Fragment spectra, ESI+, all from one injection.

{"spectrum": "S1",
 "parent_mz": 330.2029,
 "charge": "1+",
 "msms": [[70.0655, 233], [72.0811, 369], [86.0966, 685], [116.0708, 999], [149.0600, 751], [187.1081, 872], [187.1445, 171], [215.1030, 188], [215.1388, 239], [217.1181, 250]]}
Ion C15H28N3O5+, likely [M+H]+ of C15H27N3O5; structure open. Likely class: Carboxylic acids and derivatives. RT 1.1 min.
Ranked candidates for C15H27N3O5 [M+H]+: 8% Thr-Ile-Pro, CCC(C)C(NC(=O)C(N)C(C)O)C(=O)N1CCCC1C(=O)O; 4% Thr-Leu-Pro, CC(C)CC(NC(=O)C(N)C(C)O)C(=O)N1CCCC1C(=O)O; 88% something else
Fragment ions: 217.1181 C9H17N2O4+; 215.1388 C10H19N2O3+; 215.1030 C9H15N2O4+; 187.1445 C9H19N2O2+; 187.1081 C8H15N2O3+; 149.0600 C9H9O2+; 116.0708 C5H10NO2+; 86.0966 C5H12N+; 72.0811 C4H10N+; 70.0655 C4H8N+

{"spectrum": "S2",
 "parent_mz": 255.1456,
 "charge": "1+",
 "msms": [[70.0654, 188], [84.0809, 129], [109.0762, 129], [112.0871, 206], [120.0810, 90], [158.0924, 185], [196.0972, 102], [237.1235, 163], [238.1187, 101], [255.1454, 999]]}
Ion formula probably C11H19N4O3+. Likely class: Carboxylic acids and derivatives. RT 0.5 min.
Ranked candidates for C11H18N4O3 [M+H]+: 7% NC(=O)CN1CCC(NC(=O)C2CCCN2)C1=O; 3% Argpyrimidine, Cc1nc(NCCCC(N)C(=O)O)nc(C)c1O; 90% something else
Fragment ions: 255.1454 C11H19N4O3+ (precursor); 238.1187 C11H16N3O3+ loss of NH3; 196.0972 C10H14NO3+ loss of CH5N3; 158.0924 C6H12N3O2+ loss of C5H7NO; 120.0810 C8H10N+; 112.0871 C5H10N3+; 109.0762 C6H9N2+; 84.0809 C5H10N+; 70.0654 C4H8N+

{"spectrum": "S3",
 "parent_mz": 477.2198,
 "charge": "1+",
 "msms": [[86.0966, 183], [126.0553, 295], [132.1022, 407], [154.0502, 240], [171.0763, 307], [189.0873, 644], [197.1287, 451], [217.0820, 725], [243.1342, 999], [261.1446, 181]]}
Ion C19H33N4O10+, likely [M+H]+ of C19H32N4O10; structure open. Likely class: Polypeptides. RT 1.7 min.
Fragment ions: 261.1446 C11H21N2O5+; 243.1342 C11H19N2O4+; 217.0820 C8H13N2O5+; 197.1287 C10H17N2O2+; 189.0873 C7H13N2O4+; 171.0763 C7H11N2O3+; 154.0502 C7H8NO3+; 132.1022 C6H14NO2+; 126.0553 C6H8NO2+; 86.0966 C5H12N+

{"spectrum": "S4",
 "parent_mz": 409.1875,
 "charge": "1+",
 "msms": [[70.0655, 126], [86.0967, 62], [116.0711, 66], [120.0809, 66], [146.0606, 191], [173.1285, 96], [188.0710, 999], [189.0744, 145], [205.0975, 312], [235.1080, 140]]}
The ion is C22H25N4O4+. Likely class: Indoles and derivatives. RT 1.1 min.
Ranked candidates for C11H12N2O2 [2M+H]+: 30% Tryptophan, NC(Cc1c[nH]c2ccccc12)C(=O)O; 70% something else
Fragment ions: 235.1080 C12H15N2O3+; 205.0975 C11H13N2O2+; 188.0710 C11H10NO2+; 173.1285 C8H17N2O2+; 146.0606 C9H8NO+; 120.0809 C8H10N+; 116.0711 C5H10NO2+; 86.0967 C5H12N+; 70.0655 C4H8N+

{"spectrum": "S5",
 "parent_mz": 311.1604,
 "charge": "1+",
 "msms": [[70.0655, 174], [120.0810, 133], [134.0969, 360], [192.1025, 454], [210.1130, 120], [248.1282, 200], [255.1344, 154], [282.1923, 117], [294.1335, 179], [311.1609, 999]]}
Ion formula probably C15H23N2O5+. RT 1.2 min.
Fragment ions: 311.1609 C15H23N2O5+ (precursor); 294.1335 C15H20NO5+ loss of NH3; 255.1344 C12H19N2O4+ loss of C3H4O; 248.1282 C14H18NO3+ loss of CH5NO2; 210.1130 C11H16NO3+; 192.1025 C11H14NO2+; 134.0969 C9H12N+; 120.0810 C8H10N+; 70.0655 C4H8N+

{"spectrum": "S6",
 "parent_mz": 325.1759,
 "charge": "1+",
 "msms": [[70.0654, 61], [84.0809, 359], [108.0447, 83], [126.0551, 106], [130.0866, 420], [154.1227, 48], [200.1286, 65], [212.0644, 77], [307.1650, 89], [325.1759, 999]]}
Ion formula probably C16H25N2O5+. RT 0.8 min.
Fragment ions: 325.1759 C16H25N2O5+ (precursor); 307.1650 C16H23N2O4+ loss of H2O; 200.1286 C10H18NO3+; 154.1227 C9H16NO+; 130.0866 C6H12NO2+; 126.0551 C6H8NO2+; 108.0447 C6H6NO+; 84.0809 C5H10N+; 70.0654 C4H8N+

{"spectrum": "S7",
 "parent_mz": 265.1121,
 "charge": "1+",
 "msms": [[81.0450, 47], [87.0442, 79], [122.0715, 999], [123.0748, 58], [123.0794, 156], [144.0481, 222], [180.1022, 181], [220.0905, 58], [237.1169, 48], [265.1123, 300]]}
The ion is C12H17N4OS+. Likely class: Diazines. RT 1.9 min.
Fragment ions: 265.1123 C12H17N4OS+ (precursor); 237.1169 C11H17N4S+ loss of CO; 220.0905 C11H14N3S+ loss of CH3NO; 144.0481 C6H10NOS+; 123.0794 C6H9N3+•; 122.0715 C6H8N3+; 81.0450 C4H5N2+

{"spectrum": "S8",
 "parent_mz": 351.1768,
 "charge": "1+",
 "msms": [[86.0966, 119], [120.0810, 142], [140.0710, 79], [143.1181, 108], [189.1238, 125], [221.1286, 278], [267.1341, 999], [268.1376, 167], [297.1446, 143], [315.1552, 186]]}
Ion C14H27N2O8+, likely [M+H]+ of C14H26N2O8; structure open. Likely class: Carboxylic acids and derivatives. RT 0.7 min.
Fragment ions: 315.1552 C14H23N2O6+ loss of 2 H2O; 297.1446 C14H21N2O5+ loss of 3 H2O; 267.1341 C13H19N2O4+ loss of CH8O4; 221.1286 C12H17N2O2+; 189.1238 C8H17N2O3+; 143.1181 C7H15N2O+; 140.0710 C7H10NO2+; 120.0810 C8H10N+; 86.0966 C5H12N+

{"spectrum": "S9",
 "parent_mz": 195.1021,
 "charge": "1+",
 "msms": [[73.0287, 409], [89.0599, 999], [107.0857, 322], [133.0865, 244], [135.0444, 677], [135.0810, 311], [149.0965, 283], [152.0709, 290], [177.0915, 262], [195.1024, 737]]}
The ion is C11H15O3+. RT 1.5 min.
Fragment ions: 195.1024 C11H15O3+ (precursor); 177.0915 C11H13O2+ loss of H2O; 149.0965 C10H13O+ loss of CH2O2; 135.0810 C9H11O+ loss of C2H4O2; 135.0444 C8H7O2+ loss of C3H8O; 107.0857 C8H11+ loss of C3H4O3; 73.0287 C3H5O2+

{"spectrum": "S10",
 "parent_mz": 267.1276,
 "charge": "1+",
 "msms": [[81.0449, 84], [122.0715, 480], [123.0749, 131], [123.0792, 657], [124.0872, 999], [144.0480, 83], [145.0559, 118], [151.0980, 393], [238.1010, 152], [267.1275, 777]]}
Ion formula probably C12H19N4OS+. RT 0.6 min.
Fragment ions: 267.1275 C12H19N4OS+ (precursor); 238.1010 C11H16N3OS+ loss of CH3N; 151.0980 C7H11N4+; 144.0480 C6H10NOS+; 124.0872 C6H10N3+; 123.0792 C6H9N3+•; 122.0715 C6H8N3+; 81.0449 C4H5N2+

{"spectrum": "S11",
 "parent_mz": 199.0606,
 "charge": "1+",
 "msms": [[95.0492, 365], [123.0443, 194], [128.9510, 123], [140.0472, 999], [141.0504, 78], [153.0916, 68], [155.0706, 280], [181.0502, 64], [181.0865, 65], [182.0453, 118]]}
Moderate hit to Syringic acid, COc1cc(C(=O)O)cc(OC)c1O; C9H10O5 as [M+H]+. The formula is firmer than the structure. Class: Benzenoids / Benzene and substituted derivatives. RT 1.0 min.
Fragment ions: 181.0502 C9H9O4+ loss of H2O; 155.0706 C8H11O3+ loss of CO2; 140.0472 C7H8O3+•; 123.0443 C7H7O2+ loss of C2H4O3; 95.0492 C6H7O+

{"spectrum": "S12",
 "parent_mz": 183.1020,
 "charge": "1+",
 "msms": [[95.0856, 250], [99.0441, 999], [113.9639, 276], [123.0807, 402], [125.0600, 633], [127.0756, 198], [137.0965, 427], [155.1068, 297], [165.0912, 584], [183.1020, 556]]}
The ion is C10H15O3+. RT 1.7 min.
Fragment ions: 183.1020 C10H15O3+ (precursor); 165.0912 C10H13O2+ loss of H2O; 155.1068 C9H15O2+ loss of CO; 137.0965 C9H13O+ loss of CH2O2; 127.0756 C7H11O2+ loss of C3H4O; 125.0600 C7H9O2+ loss of C3H6O; 123.0807 C8H11O+ loss of C2H4O2; 99.0441 C5H7O2+ loss of C5H8O; 95.0856 C7H11+ loss of C3H4O3

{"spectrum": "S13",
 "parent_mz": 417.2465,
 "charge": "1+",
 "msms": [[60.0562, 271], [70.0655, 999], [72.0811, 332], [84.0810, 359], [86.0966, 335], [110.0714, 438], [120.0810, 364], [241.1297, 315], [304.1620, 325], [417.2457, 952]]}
Ion C17H33N6O6+, likely [M+H]+ of C17H32N6O6; structure open. RT 0.5 min.
Fragment ions: 417.2457 C17H33N6O6+ (precursor); 304.1620 C11H22N5O5+; 241.1297 C10H17N4O3+; 120.0810 C8H10N+; 110.0714 C5H8N3+; 86.0966 C5H12N+; 84.0810 C5H10N+; 72.0811 C4H10N+; 70.0655 C4H8N+

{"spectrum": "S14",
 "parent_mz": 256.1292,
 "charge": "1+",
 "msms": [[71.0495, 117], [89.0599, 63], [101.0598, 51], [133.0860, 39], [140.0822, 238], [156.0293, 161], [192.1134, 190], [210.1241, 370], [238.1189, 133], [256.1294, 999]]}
Ion C11H18N3O4+, likely [M+H]+ of C11H17N3O4; structure open. RT 0.9 min.
Fragment ions: 256.1294 C11H18N3O4+ (precursor); 238.1189 C11H16N3O3+ loss of H2O; 210.1241 C10H16N3O2+ loss of CH2O2; 192.1134 C10H14N3O+ loss of CH2O2 + H2O; 156.0293 C6H6NO4+; 140.0822 C6H10N3O+; 133.0860 C6H13O3+; 101.0598 C5H9O2+; 89.0599 C4H9O2+; 71.0495 C4H7O+

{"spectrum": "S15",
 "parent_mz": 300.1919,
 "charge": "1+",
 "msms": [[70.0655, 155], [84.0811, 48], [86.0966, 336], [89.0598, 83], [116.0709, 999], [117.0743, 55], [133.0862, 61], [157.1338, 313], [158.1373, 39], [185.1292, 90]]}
Ion C14H26N3O4+, likely [M+H]+ of C14H25N3O4; structure open. Likely class: Carboxylic acids and derivatives. RT 1.5 min.
Ranked candidates for C14H25N3O4 [M+H]+: 50% Ala-Ile-Pro, CCC(C)C(NC(=O)C(C)N)C(=O)N1CCCC1C(=O)O; 4% Ala-Leu-Pro, CC(C)CC(NC(=O)C(C)N)C(=O)N1CCCC1C(=O)O; 3% Leu-Ala-Pro, CC(C)CC(N)C(=O)NC(C)C(=O)N1CCCC1C(=O)O; 43% something else
Fragment ions: 185.1292 C9H17N2O2+; 157.1338 C8H17N2O+; 116.0709 C5H10NO2+; 86.0966 C5H12N+; 84.0811 C5H10N+; 70.0655 C4H8N+

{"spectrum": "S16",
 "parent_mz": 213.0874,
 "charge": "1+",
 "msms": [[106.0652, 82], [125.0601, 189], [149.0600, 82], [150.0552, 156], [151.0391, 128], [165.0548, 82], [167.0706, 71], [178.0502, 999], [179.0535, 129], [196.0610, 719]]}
Ion C9H13N2O4+, likely [M+NH4]+ of C9H9NO4; structure open. RT 1.1 min.
Ranked candidates for C9H9NO4 [M+NH4]+: 6% N-Acetyl Mesalazine, CC(=O)Nc1ccc(O)c(C(=O)O)c1; 4% 2-Hydroxy-7-methoxy-2H-1,4-benzoxazin-3(4H)-one, COc1ccc2c(c1)OC(O)C(=O)N2; 90% something else
Fragment ions: 196.0610 C9H10NO4+ loss of NH3; 178.0502 C9H8NO3+ loss of H2O + NH3; 151.0391 C8H7O3+ loss of CH6N2O; 150.0552 C8H8NO2+ loss of CH5NO2; 125.0601 C7H9O2+ loss of C2H4N2O2; 106.0652 C7H8N+

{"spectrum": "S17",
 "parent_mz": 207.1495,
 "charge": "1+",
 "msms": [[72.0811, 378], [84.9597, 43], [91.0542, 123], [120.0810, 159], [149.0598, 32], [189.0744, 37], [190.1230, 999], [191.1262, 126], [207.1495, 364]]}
Ion C12H19N2O+, likely [M+H]+ of C12H18N2O; structure open. Likely class: Benzene and substituted derivatives. RT 1.2 min.
Ranked candidates for C12H18N2O [M+H]+: 22% N-(4-aminobutyl)-2-phenylacetamide, NCCCCNC(=O)Cc1ccccc1 (in silico); 78% something else
Fragment ions: 207.1495 C12H19N2O+ (precursor); 190.1230 C12H16NO+ loss of NH3; 120.0810 C8H10N+ loss of C4H9NO; 91.0542 C7H7+; 72.0811 C4H10N+

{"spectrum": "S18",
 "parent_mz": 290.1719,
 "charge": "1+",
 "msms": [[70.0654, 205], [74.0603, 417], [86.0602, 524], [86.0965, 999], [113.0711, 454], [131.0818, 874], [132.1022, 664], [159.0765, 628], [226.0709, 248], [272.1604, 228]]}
Ion C12H24N3O5+, likely [M+H]+ of C12H23N3O5; structure open. Likely class: Carboxylic acids and derivatives. RT 0.7 min.
Ranked candidates for C12H23N3O5 [M+H]+: 12% Gly-Thr-Leu, CC(C)CC(NC(=O)C(NC(=O)CN)C(C)O)C(=O)O; 3% Ser-Ala-Leu, CC(C)CC(NC(=O)C(C)NC(=O)C(N)CO)C(=O)O; 85% something else
Fragment ions: 272.1604 C12H22N3O4+ loss of H2O; 159.0765 C6H11N2O3+; 132.1022 C6H14NO2+; 131.0818 C5H11N2O2+; 113.0711 C5H9N2O+; 86.0965 C5H12N+; 86.0602 C4H8NO+; 74.0603 C3H8NO+; 70.0654 C4H8N+

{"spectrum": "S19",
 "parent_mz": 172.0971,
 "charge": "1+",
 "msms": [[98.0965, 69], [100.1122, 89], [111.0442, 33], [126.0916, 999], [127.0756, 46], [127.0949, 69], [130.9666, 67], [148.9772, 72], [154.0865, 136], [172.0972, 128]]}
The ion is C8H14NO3+. RT 1.7 min.
Fragment ions: 172.0972 C8H14NO3+ (precursor); 154.0865 C8H12NO2+ loss of H2O; 127.0756 C7H11O2+ loss of CH3NO; 126.0916 C7H12NO+ loss of CH2O2; 100.1122 C6H14N+ loss of C2O3; 98.0965 C6H12N+ loss of C2H2O3

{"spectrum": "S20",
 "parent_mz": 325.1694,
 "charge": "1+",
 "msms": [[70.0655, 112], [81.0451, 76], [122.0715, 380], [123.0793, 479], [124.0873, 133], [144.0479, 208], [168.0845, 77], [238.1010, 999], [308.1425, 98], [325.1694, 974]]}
Formula only (level 4): C15H24N4O2S, [M+H]+. RT 1.6 min.
Fragment ions: 325.1694 C15H25N4O2S+ (precursor); 308.1425 C15H22N3O2S+ loss of NH3; 238.1010 C11H16N3OS+ loss of C4H9NO; 168.0845 C9H14NS+; 144.0479 C6H10NOS+; 124.0873 C6H10N3+; 123.0793 C6H9N3+•; 122.0715 C6H8N3+; 81.0451 C4H5N2+; 70.0655 C4H8N+

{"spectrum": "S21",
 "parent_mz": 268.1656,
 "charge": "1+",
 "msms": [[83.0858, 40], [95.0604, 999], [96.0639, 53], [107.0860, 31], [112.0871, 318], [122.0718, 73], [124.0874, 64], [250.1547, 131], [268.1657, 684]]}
Ion C13H22N3O3+, likely [M+H]+ of C13H21N3O3; structure open. Likely class: Fatty Acyls. RT 1.4 min.
Ranked candidates for C13H21N3O3 [M+H]+: 18% O=C(O)CCCCCCC(=O)NCCc1cnc[nH]1 (in silico); 82% something else
Fragment ions: 268.1657 C13H22N3O3+ (precursor); 250.1547 C13H20N3O2+ loss of H2O; 124.0874 C6H10N3+; 122.0718 C6H8N3+; 112.0871 C5H10N3+; 95.0604 C5H7N2+; 83.0858 C6H11+

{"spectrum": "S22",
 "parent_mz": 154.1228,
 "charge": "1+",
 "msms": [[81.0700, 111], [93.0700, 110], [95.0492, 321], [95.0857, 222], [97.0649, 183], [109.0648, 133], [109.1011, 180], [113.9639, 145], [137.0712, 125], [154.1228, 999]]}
The ion is C9H16NO+. May be an in-source fragment. RT 1.3 min.
Fragment ions: 154.1228 C9H16NO+ (precursor); 109.1011 C8H13+ loss of CH3NO; 109.0648 C7H9O+ loss of C2H7N; 97.0649 C6H9O+ loss of C3H7N; 95.0857 C7H11+ loss of C2H5NO; 95.0492 C6H7O+ loss of C3H9N; 93.0700 C7H9+ loss of C2H7NO; 81.0700 C6H9+ loss of C3H7NO

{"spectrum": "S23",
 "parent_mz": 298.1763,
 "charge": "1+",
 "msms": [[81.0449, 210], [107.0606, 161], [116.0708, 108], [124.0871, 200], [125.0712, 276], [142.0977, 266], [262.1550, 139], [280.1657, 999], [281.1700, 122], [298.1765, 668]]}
Ion C14H24N3O4+, likely [M+H]+ of C14H23N3O4; structure open. Likely class: Fatty Acyls. RT 0.8 min.
Ranked candidates for C14H23N3O4 [M+H]+: 20% O=C(O)CCCCCCC(=O)NC(CO)Cc1cnc[nH]1 (in silico); 80% something else
Fragment ions: 298.1765 C14H24N3O4+ (precursor); 280.1657 C14H22N3O3+ loss of H2O; 262.1550 C14H20N3O2+ loss of 2 H2O; 142.0977 C6H12N3O+; 125.0712 C6H9N2O+; 124.0871 C6H10N3+; 116.0708 C5H10NO2+; 107.0606 C6H7N2+; 81.0449 C4H5N2+

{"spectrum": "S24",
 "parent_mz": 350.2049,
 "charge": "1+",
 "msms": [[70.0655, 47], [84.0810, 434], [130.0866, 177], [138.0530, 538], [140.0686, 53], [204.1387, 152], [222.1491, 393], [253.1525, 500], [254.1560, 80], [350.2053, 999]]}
Ion C16H29N3NaO4+, likely [M+Na]+ of C16H29N3O4; structure open. Likely class: Carboxylic acids and derivatives. RT 2.0 min.
Fragment ions: 350.2053 C16H29N3NaO4+ (precursor); 253.1525 C11H22N2NaO3+ loss of C5H7NO; 222.1491 C13H20NO2+; 204.1387 C13H18NO+; 140.0686 C5H11NNaO2+; 138.0530 C5H9NNaO2+; 130.0866 C6H12NO2+; 84.0810 C5H10N+; 70.0655 C4H8N+

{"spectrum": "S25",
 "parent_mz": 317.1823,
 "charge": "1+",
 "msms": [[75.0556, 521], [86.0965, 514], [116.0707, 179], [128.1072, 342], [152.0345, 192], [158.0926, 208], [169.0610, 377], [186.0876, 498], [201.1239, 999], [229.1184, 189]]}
Ion C13H25N4O5+, likely [M+H]+ of C13H24N4O5; structure open. RT 0.7 min.
Fragment ions: 229.1184 C10H17N2O4+ loss of C3H8N2O; 201.1239 C9H17N2O3+; 186.0876 C7H12N3O3+; 169.0610 C7H9N2O3+; 158.0926 C6H12N3O2+; 152.0345 C7H6NO3+; 128.1072 C7H14NO+; 116.0707 C5H10NO2+; 86.0965 C5H12N+; 75.0556 C2H7N2O+

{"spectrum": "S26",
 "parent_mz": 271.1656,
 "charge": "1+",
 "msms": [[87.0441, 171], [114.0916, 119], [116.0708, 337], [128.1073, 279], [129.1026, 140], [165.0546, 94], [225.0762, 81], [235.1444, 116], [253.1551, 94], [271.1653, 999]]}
Ion C13H23N2O4+, likely [M+H]+ of C13H22N2O4; structure open. Likely class: Carboxylic acids and derivatives. RT 1.0 min.
Fragment ions: 271.1653 C13H23N2O4+ (precursor); 253.1551 C13H21N2O3+ loss of H2O; 235.1444 C13H19N2O2+ loss of 2 H2O; 129.1026 C6H13N2O+; 128.1073 C7H14NO+; 116.0708 C5H10NO2+; 114.0916 C6H12NO+; 87.0441 C4H7O2+

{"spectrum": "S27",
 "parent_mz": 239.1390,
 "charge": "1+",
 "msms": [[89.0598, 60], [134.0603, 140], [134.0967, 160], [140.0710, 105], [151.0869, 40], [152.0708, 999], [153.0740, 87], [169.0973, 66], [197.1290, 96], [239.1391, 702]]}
The ion is C12H19N2O3+. RT 1.9 min.
Ranked candidates for C12H18N2O3 [M+H]+: 13% CC(=O)NC(CCCCn1cccc1)C(=O)O (in silico); 5% CCCC(=O)NCc1c(O)c(=O)cc(C)n1C; 82% something else
Fragment ions: 239.1391 C12H19N2O3+ (precursor); 197.1290 C10H17N2O2+ loss of C2H2O; 169.0973 C8H13N2O2+ loss of C4H6O; 152.0708 C8H10NO2+ loss of C4H9NO; 151.0869 C8H11N2O+ loss of C4H8O2; 140.0710 C7H10NO2+ loss of C5H9NO; 134.0967 C9H12N+; 134.0603 C8H8NO+

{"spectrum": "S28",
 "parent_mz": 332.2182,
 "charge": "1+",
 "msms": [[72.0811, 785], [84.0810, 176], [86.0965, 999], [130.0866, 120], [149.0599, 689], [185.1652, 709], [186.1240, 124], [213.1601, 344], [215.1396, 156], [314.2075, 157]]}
Ion C15H30N3O5+, likely [M+H]+ of C15H29N3O5; structure open. RT 0.9 min.
Ranked candidates for C15H29N3O5 [M+H]+: 8% Leu-Val-Thr, CC(C)CC(N)C(=O)NC(C(=O)NC(C(=O)O)C(C)O)C(C)C; 3% Ile-Val-Thr, CCC(C)C(N)C(=O)NC(C(=O)NC(C(=O)O)C(C)O)C(C)C; 89% something else
Fragment ions: 314.2075 C15H28N3O4+ loss of H2O; 215.1396 C10H19N2O3+; 213.1601 C11H21N2O2+; 186.1240 C8H16N3O2+; 185.1652 C10H21N2O+; 149.0599 C9H9O2+; 130.0866 C6H12NO2+; 86.0965 C5H12N+; 84.0810 C5H10N+; 72.0811 C4H10N+

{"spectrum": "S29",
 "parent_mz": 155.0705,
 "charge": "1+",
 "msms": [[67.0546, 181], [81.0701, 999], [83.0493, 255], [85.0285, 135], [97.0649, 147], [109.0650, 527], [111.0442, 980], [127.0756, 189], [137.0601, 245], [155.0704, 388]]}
Level 3: related to the [M+H]+ ion of 2-(hydroxymethyl)benzoic acid, O=C(O)c1ccccc1CO, with +H2 (+2.0157 Da). That gives C8H10O3 ([M+H]+). Treat the relationship as a lead only. RT 1.5 min.
Fragment ions: 155.0704 C8H11O3+ (precursor); 137.0601 C8H9O2+ loss of H2O; 127.0756 C7H11O2+ loss of CO; 111.0442 C6H7O2+ loss of C2H4O; 109.0650 C7H9O+ loss of CH2O2; 97.0649 C6H9O+ loss of C2H2O2; 85.0285 C4H5O2+ loss of C4H6O; 83.0493 C5H7O+ loss of C3H4O2; 81.0701 C6H9+ loss of C2H2O3; 67.0546 C5H7+ loss of C3H4O3

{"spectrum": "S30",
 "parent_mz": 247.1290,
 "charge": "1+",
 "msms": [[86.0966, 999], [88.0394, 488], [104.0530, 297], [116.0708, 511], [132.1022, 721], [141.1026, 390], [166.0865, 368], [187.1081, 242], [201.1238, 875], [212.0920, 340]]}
Ion C10H19N2O5+, likely [M+H]+ of C10H18N2O5; structure open. Likely class: Carboxylic acids and derivatives. RT 0.6 min.
Ranked candidates for C10H18N2O5 [M+H]+: 17% Asp-Ile, CCC(C)C(NC(=O)C(N)CC(=O)O)C(=O)O; 7% aspartylleucine, CC(C)CC(NC(=O)C(N)CC(=O)O)C(=O)O; 76% something else
Fragment ions: 212.0920 C10H14NO4+ loss of H2O + NH3; 201.1238 C9H17N2O3+ loss of CH2O2; 187.1081 C8H15N2O3+ loss of C2H4O2; 166.0865 C9H12NO2+ loss of CH7NO3; 141.1026 C7H13N2O+; 132.1022 C6H14NO2+; 116.0708 C5H10NO2+; 88.0394 C3H6NO2+; 86.0966 C5H12N+

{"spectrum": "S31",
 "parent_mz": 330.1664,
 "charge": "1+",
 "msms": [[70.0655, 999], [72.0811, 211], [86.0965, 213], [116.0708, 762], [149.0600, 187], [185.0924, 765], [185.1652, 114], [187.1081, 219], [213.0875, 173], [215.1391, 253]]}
Ion C14H24N3O6+, likely [M+H]+ of C14H23N3O6; structure open. RT 0.7 min.
Fragment ions: 215.1391 C10H19N2O3+; 213.0875 C9H13N2O4+; 187.1081 C8H15N2O3+; 185.1652 C10H21N2O+; 185.0924 C8H13N2O3+; 149.0600 C9H9O2+; 116.0708 C5H10NO2+; 86.0965 C5H12N+; 72.0811 C4H10N+; 70.0655 C4H8N+

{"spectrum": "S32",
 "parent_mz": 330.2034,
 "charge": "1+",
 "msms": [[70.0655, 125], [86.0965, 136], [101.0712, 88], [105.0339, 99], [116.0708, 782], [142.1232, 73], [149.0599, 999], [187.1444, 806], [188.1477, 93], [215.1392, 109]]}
Ion C15H28N3O5+, likely [M+H]+ of C15H27N3O5; structure open. Likely class: Carboxylic acids and derivatives. RT 1.4 min.
Ranked candidates for C15H27N3O5 [M+H]+: 8% Thr-Ile-Pro, CCC(C)C(NC(=O)C(N)C(C)O)C(=O)N1CCCC1C(=O)O; 4% Thr-Leu-Pro, CC(C)CC(NC(=O)C(N)C(C)O)C(=O)N1CCCC1C(=O)O; 88% something else
Fragment ions: 215.1392 C10H19N2O3+; 187.1444 C9H19N2O2+; 149.0599 C9H9O2+; 142.1232 C8H16NO+; 116.0708 C5H10NO2+; 105.0339 C7H5O+; 101.0712 C4H9N2O+; 86.0965 C5H12N+; 70.0655 C4H8N+

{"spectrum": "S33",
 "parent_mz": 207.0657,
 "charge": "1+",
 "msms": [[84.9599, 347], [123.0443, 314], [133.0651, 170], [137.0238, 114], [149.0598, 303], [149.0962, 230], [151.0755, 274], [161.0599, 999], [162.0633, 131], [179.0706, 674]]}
The ion is C11H11O4+. RT 1.9 min.
Fragment ions: 179.0706 C10H11O3+ loss of CO; 161.0599 C10H9O2+ loss of CH2O2; 151.0755 C9H11O2+ loss of C2O2; 149.0598 C9H9O2+ loss of C2H2O2; 137.0238 C7H5O3+ loss of C4H6O; 133.0651 C9H9O+ loss of C2H2O3; 123.0443 C7H7O2+ loss of C4H4O2

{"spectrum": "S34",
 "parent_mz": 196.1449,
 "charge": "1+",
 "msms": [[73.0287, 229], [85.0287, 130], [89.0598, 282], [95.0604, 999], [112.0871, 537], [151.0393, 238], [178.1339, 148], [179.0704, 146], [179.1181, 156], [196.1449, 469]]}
Ion C10H18N3O+, likely [M+H]+ of C10H17N3O; structure open. Likely class: Fatty Acyls. RT 0.7 min.
Fragment ions: 196.1449 C10H18N3O+ (precursor); 179.1181 C10H15N2O+ loss of NH3; 178.1339 C10H16N3+ loss of H2O; 112.0871 C5H10N3+ loss of C5H8O; 95.0604 C5H7N2+

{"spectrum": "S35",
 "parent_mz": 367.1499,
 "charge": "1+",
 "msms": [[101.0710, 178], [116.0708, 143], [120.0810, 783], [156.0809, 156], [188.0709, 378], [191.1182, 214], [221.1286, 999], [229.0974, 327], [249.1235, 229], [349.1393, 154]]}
Ion C17H23N2O7+, likely [M+H]+ of C17H22N2O7; structure open. RT 1.0 min.
Ranked candidates for C17H22N2O7 [M+H]+: 9% 1-beta-D-Glucopyranosyl-L-tryptophan, NC(Cc1cn(C2OC(CO)C(O)C(O)C2O)c2ccccc12)C(=O)O; 6% Tryptophan 2-C-mannoside, NC(Cc1c(C2OC(CO)C(O)C(O)C2O)[nH]c2ccccc12)C(=O)O; 85% something else
Fragment ions: 349.1393 C17H21N2O6+ loss of H2O; 249.1235 C13H17N2O3+; 229.0974 C13H13N2O2+; 221.1286 C12H17N2O2+; 191.1182 C11H15N2O+; 188.0709 C11H10NO2+; 156.0809 C11H10N+; 120.0810 C8H10N+; 116.0708 C5H10NO2+; 101.0710 C4H9N2O+

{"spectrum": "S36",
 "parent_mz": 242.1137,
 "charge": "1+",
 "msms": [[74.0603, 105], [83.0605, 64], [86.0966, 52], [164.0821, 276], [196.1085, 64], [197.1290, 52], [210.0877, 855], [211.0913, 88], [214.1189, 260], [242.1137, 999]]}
Ion C10H16N3O4+, likely [M+H]+ of C10H15N3O4; structure open. RT 0.6 min.
Ranked candidates for C10H15N3O4 [M+H]+: 34% COCCC(=O)NC(Cc1cnc[nH]1)C(=O)O; 4% 2-imino-3-methylene-5-(carboxy-threoninyl)pyrrolidine, C=C1CC(C(=O)NC(C(=O)O)C(C)O)NC1=N; 62% something else
Fragment ions: 242.1137 C10H16N3O4+ (precursor); 214.1189 C9H16N3O3+ loss of CO; 210.0877 C9H12N3O3+ loss of CH4O; 196.1085 C9H14N3O2+ loss of CH2O2; 164.0821 C8H10N3O+ loss of C2H6O3; 86.0966 C5H12N+; 83.0605 C4H7N2+; 74.0603 C3H8NO+

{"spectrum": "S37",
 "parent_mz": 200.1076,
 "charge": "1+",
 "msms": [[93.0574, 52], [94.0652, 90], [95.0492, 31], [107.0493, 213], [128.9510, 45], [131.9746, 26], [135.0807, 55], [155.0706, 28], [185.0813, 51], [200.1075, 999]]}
Ion C13H14NO+, likely [M+H]+ of C13H13NO; structure open. RT 1.2 min.
Fragment ions: 200.1075 C13H14NO+ (precursor); 135.0807 C9H11O+ loss of C4H3N; 107.0493 C7H7O+ loss of C6H7N; 95.0492 C6H7O+; 94.0652 C6H8N+; 93.0574 C6H7N+•

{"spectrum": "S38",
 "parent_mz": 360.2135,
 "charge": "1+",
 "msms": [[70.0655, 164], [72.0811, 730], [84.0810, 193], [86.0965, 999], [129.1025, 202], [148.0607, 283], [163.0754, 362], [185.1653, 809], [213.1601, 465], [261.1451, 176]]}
Ion C16H30N3O6+, likely [M+H]+ of C16H29N3O6; structure open. RT 0.8 min.
Ranked candidates for C16H29N3O6 [M+H]+: 12% Val-Leu-Glu, CC(C)CC(NC(=O)C(N)C(C)C)C(=O)NC(CCC(=O)O)C(=O)O; 88% something else
Fragment ions: 261.1451 C11H21N2O5+ loss of C5H9NO; 213.1601 C11H21N2O2+; 185.1653 C10H21N2O+; 163.0754 C10H11O2+; 148.0607 C5H10NO4+; 129.1025 C6H13N2O+; 86.0965 C5H12N+; 84.0810 C5H10N+; 72.0811 C4H10N+; 70.0655 C4H8N+

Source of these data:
Organism or sample type: Homo sapiens
Mass spectrometer: Q Exactive
Study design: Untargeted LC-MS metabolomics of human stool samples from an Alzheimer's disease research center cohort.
Sample metadata: material: stool
Study: U19 Stanford ADRC Samples
MassIVE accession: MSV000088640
